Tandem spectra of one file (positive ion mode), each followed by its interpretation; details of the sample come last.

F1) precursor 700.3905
126.055 Th / 195 C6H8NO2+
138.055 Th / 690 C7H8NO2+
139.058 Th / 129
144.067 Th / 190
161.132 Th / 128 C12H17+
168.066 Th / 602 C8H10NO3+
186.076 Th / 509 C8H12NO4+
204.087 Th / 999 C8H14NO5+
205.090 Th / 127
285.259 Th / 402 C21H33+
ID: The ion is C35H58NO13+. Retention 4.3 min.

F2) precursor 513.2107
131.070 Th / 313 C6H11O3+
181.012 Th / 62
199.023 Th / 250 C8H7O6+
217.031 Th / 999 C6H10NaO7+
218.035 Th / 63
299.202 Th / 76
335.220 Th / 164
337.179 Th / 436 C22H25O3+
338.183 Th / 94
513.209 Th / 702 C26H34NaO9+ (precursor)
ID: Ion C26H34NaO9+, likely [M+Na]+ of C26H34O9; structure open. Retention 4.9 min.

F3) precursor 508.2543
95.013 Th / 127 C5H3O2+
141.018 Th / 999 C6H5O4+
159.028 Th / 129 C6H7O5+
279.177 Th / 118
297.184 Th / 577 C20H25O2+
298.188 Th / 112
299.201 Th / 396 C20H27O2+
329.213 Th / 536 C24H27N+•
330.217 Th / 281
335.222 Th / 159 C20H31O4+
ID: The ion is C26H38NO9+. Retention 4.9 min.

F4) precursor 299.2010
81.033 Th / 638 C5H5O+
95.049 Th / 337 C6H7O+
131.086 Th / 601 C10H11+
145.101 Th / 490 C11H13+
149.097 Th / 752 C10H13O+
159.118 Th / 332 C12H15+
187.148 Th / 566 C14H19+
199.148 Th / 394 C15H19+
281.190 Th / 579 C20H25O+
299.201 Th / 999 C20H27O2+ (precursor)
ID: The ion is C20H27O2+. Retention 4.9 min.

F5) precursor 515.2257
131.071 Th / 269 C6H11O3+
199.022 Th / 282
217.031 Th / 999 C6H10NaO7+
218.035 Th / 130
300.239 Th / 67
339.194 Th / 545 C20H28NaO3+
340.199 Th / 91
357.207 Th / 56 C22H29O4+
447.292 Th / 199
515.226 Th / 848 C26H36NaO9+ (precursor)
ID: Ion C26H36NaO9+, likely [M+Na]+ of C26H36O9; structure open. Retention 4.9 min.

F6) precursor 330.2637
85.029 Th / 999 C4H5O2+
99.045 Th / 58
144.104 Th / 109
187.169 Th / 56 C11H23O2+
252.129 Th / 43
271.194 Th / 84
330.264 Th / 209 C18H36NO4+ (precursor)
ID: The ion is C18H36NO4+. Likely class: Fatty Acyls. Retention 5.1 min.

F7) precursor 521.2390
165.091 Th / 56 C10H13O2+
193.122 Th / 239 C12H17O2+
257.155 Th / 58
299.201 Th / 613 C20H27O2+
300.204 Th / 159
327.196 Th / 958 C21H27O3+
328.200 Th / 213
345.207 Th / 999 C21H29O4+
346.211 Th / 188
347.214 Th / 50
ID: Ion C27H37O10+, likely [M+H]+ of C27H36O10; structure open. Retention 5.7 min.
Chance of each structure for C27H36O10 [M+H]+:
- 0.42 CCCCCc1cc(O)c2c(c1)OC(C)(C)C1CCC(C(=O)OC3OC(C(=O)O)C(O)C(O)C3O)=CC21
- 0.05 CCCCCc1cc(OC2OC(C(=O)O)C(O)C(O)C2O)c2c(c1)OC(C)(C)C1CCC(C(=O)O)=CC21
- 0.53 other

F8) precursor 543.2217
111.080 Th / 46 C7H11O+
181.011 Th / 51 C6H6NaO5+
199.021 Th / 142 C6H8NaO6+
328.198 Th / 37
346.211 Th / 37
347.206 Th / 38
367.189 Th / 999 C21H28NaO4+
368.196 Th / 189 C21H29NaO4+•
369.199 Th / 50
543.224 Th / 77 C27H36NaO10+ (precursor)
ID: Ion C27H36NaO10+, likely [M+Na]+ of C27H36O10; structure open. Retention 5.7 min.

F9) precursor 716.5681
184.074 Th / 57
252.268 Th / 207 C17H34N+
264.269 Th / 999 C18H34N+
265.271 Th / 227
282.279 Th / 144 C18H36NO+
506.490 Th / 79
518.492 Th / 214 C34H64NO2+
519.499 Th / 79
536.504 Th / 91 C34H66NO3+
537.506 Th / 55
ID: Ion C40H78NO9+, likely [M+H]+ of C40H77NO9; structure open. Retention 9.5 min.

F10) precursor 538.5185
133.085 Th / 30
252.268 Th / 106 C17H34N+
256.263 Th / 32
264.269 Th / 999 C18H34N+
265.272 Th / 210
282.279 Th / 128 C18H36NO+
283.281 Th / 38
311.296 Th / 28
520.511 Th / 37
536.608 Th / 60
ID: Lipid: Cer 18:1;O2/16:0 (C34H67NO3, [M+H]+). Double-bond positions are not determined. Retention 10.7 min.

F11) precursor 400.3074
93.069 Th / 190 C7H9+
121.066 Th / 999 C8H9O+
123.076 Th / 162
147.081 Th / 164 C10H11O+
165.091 Th / 618 C10H13O2+
233.191 Th / 389
271.155 Th / 336
400.308 Th / 800 C22H42NO5+ (precursor)
ID: Ion C22H42NO5+, likely [M+NH4]+ of C22H38O5; structure open. Retention 11.0 min.
Chance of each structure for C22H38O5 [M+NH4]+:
- 0.41 Triton X-45(n=4), CC(C)(C)CC(C)(C)c1ccc(OCCOCCOCCOCCO)cc1
- 0.59 other

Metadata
Sample origin: Homo sapiens
Acquired on: maXis
Study design: Human urine from 10 individuals was aliquoted in biological triplicates and stored under five different conditions. The study compares how storage method affects the urine metabolome.
Treatment: flash freeze
Material: urine
Study: Urine Storage Study 5.16.22
